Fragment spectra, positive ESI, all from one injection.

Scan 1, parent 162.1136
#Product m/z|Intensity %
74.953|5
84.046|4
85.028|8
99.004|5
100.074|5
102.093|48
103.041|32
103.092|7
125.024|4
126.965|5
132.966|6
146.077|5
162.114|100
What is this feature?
The ion is C7H16NO3+. Confidence 1.00. tR 0.5 min.
Peaks:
  m/z 84.046 C4H6NO+ (loss of C3H10O2)
  m/z 85.028 C4H5O2+ (loss of C3H11NO)
  m/z 102.093 C5H12NO+ (loss of C2H4O2)
  m/z 103.041 C4H7O3+ (loss of C3H9N)
  m/z 162.114 precursor

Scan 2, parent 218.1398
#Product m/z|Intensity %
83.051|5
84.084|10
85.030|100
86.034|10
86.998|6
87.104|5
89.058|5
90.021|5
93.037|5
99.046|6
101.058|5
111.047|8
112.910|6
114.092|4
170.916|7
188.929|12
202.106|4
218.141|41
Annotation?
The ion is C10H20NO4+. Confidence 0.92. tR 0.6 min.
Peaks:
  m/z 83.051 C5H7O+ (loss of C5H13NO3)
  m/z 84.084 C5H10N+ (loss of C5H10O4)
  m/z 85.030 C4H5O2+ (loss of C6H15NO2)
  m/z 90.021 C2H4NO3+ (loss of C8H16O)
  m/z 99.046 C5H7O2+ (loss of C5H13NO2)
  m/z 114.092 C6H12NO+ (loss of C4H8O3)
  m/z 218.141 precursor

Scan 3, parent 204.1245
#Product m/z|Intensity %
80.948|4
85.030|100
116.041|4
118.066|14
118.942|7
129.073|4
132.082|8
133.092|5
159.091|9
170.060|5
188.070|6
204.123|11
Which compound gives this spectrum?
The ion is C9H18NO4+. Confidence 0.97. tR 0.6 min.
Peaks:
  m/z 85.030 C4H5O2+ (loss of C5H13NO2)
  m/z 118.066 C8H8N+ (loss of CH10O4)
  m/z 132.082 C9H10N+ (loss of H8O4)
  m/z 204.123 precursor

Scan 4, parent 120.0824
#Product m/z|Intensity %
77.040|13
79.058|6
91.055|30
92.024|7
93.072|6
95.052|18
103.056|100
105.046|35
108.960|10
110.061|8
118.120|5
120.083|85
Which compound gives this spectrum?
The ion is C8H10N+. Confidence 1.00. tR 0.6 min.
Peaks:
  m/z 77.040 C6H5+ (loss of C2H5N)
  m/z 91.055 C7H7+ (loss of CH3N)
  m/z 93.072 C7H9+ (loss of HCN)
  m/z 103.056 C8H7+ (loss of NH3)
  m/z 120.083 precursor

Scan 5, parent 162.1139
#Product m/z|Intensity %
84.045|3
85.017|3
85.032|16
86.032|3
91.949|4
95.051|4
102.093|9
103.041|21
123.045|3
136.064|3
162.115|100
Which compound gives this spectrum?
The ion is C7H16NO3+. Class: Organonitrogen compounds. Confidence 1.00. tR 0.6 min.
Peaks:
  m/z 84.045 C4H6NO+ (loss of C3H10O2)
  m/z 95.051 C6H7O+ (loss of CH9NO2)
  m/z 102.093 C5H12NO+ (loss of C2H4O2)
  m/z 103.041 C4H7O3+ (loss of C3H9N)
  m/z 162.115 precursor

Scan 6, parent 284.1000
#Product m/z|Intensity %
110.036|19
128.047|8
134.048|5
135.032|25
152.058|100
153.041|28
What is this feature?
Ion C10H14N5O5+, likely [M+H]+ of C10H13N5O5; structure open. Class: Purine nucleosides. Confidence 0.97. tR 0.6 min.
Peaks:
  m/z 110.036 C4H4N3O+ (loss of C6H10N2O4)
  m/z 128.047 C4H6N3O2+ (loss of C6H8N2O3)
  m/z 135.032 C5H3N4O+ (loss of C5H11NO4)
  m/z 152.058 C5H6N5O+ (loss of C5H8O4)
  m/z 153.041 C5H5N4O2+ (loss of C5H9NO3)
Possible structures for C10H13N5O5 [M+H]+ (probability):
  0.42 Guanosine, Nc1nc2c(ncn2C2OC(CO)C(O)C2O)c(=O)[nH]1
  0.58 something else

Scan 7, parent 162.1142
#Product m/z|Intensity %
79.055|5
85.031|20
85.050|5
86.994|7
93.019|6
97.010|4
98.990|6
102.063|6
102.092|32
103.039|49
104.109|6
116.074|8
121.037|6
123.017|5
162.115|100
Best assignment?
The ion is C7H16NO3+. Class: Organonitrogen compounds. Confidence 1.00. tR 0.6 min.
Peaks:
  m/z 79.055 C6H7+ (loss of CH9NO3)
  m/z 85.031 C4H5O2+ (loss of C3H11NO)
  m/z 102.092 C5H12NO+ (loss of C2H4O2)
  m/z 103.039 C4H7O3+ (loss of C3H9N)
  m/z 104.109 C5H14NO+ (loss of C2H2O2)
  m/z 162.115 precursor

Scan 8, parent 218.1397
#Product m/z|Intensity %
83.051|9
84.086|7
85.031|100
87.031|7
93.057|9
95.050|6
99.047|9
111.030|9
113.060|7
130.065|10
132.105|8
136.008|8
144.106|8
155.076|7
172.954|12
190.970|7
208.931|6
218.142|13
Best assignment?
The ion is C10H20NO4+. Confidence 0.93. tR 0.6 min.
Peaks:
  m/z 83.051 C5H7O+ (loss of C5H13NO3)
  m/z 85.031 C4H5O2+ (loss of C6H15NO2)
  m/z 93.057 C3H9O3+ (loss of C7H11NO)
  m/z 95.050 C6H7O+ (loss of C4H13NO3)
  m/z 99.047 C5H7O2+ (loss of C5H13NO2)
  m/z 113.060 C6H9O2+ (loss of C4H11NO2)
  m/z 132.105 C6H14NO2+ (loss of C4H6O2)
  m/z 218.142 precursor

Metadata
Species: Mus musculus
MS platform: maXis
Sample: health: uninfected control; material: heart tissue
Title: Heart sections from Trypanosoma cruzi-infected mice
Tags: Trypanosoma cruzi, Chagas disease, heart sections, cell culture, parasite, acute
